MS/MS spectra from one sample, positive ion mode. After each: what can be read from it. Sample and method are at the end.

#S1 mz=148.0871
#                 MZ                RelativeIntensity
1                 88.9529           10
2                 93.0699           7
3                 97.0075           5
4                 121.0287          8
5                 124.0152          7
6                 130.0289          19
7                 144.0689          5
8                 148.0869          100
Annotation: Unassigned. RT 283 s.

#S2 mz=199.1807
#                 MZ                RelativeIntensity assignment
1                 59.0498           6                 C3H7O+
2                 74.0968           100               C4H12N+
3                 84.9599           6
4                 91.0544           22                C7H7+
5                 100.0758          25                C5H10NO+
6                 117.9598          6
7                 158.1546          8                 C9H20NO+
8                 163.1161          4
9                 176.9367          5
10                176.9808          8
11                199.1810          34                C11H23N2O+ (precursor)
Annotation: Likely formula C11H22N2O ([M+H]+, ion C11H23N2O+). Likely class: Organic carbonic acids and derivatives. RT 295 s.
Candidates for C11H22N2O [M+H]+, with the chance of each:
  0.15 3-cyclohexyl-1,1-diethylurea, CCN(CC)C(=O)NC1CCCCC1
  0.85 none of these

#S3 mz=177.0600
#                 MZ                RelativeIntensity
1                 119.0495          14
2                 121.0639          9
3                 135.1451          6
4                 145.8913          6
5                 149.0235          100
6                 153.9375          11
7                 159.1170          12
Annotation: Unassigned. RT 298 s.

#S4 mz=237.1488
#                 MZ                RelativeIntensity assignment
1                 57.0706           9                 C4H9+
2                 109.0654          19                C7H9O+
3                 135.0806          8                 C9H11O+
4                 140.0852          4
5                 178.1222          12
6                 191.1432          100               C13H19O+
7                 192.1460          5
8                 201.1275          6                 C14H17O+
9                 219.1383          20                C14H19O2+
10                231.9155          5
11                237.1479          25                C14H21O3+ (precursor)
Annotation: Likely formula C14H20O3 ([M+H]+, ion C14H21O3+). RT 289 s.

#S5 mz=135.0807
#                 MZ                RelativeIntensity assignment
1                 79.0544           7                 C6H7+
2                 91.0543           13                C7H7+
3                 105.0700          11                C8H9+
4                 107.0494          9                 C7H7O+
5                 107.0857          100               C8H11+
6                 108.0890          6
7                 109.0644          5                 C7H9O+
8                 109.0762          3
9                 135.0808          12                C9H11O+ (precursor)
Annotation: The ion is C9H11O+. Likely class: Benzene and substituted derivatives. RT 276 s.

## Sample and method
Mass spectrometer: Q Exactive
Study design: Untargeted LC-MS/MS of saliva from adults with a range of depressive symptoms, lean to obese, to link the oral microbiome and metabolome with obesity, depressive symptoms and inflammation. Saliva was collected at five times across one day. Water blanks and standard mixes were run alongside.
Run type: blank
Data set: SEED - Saliva Dataset
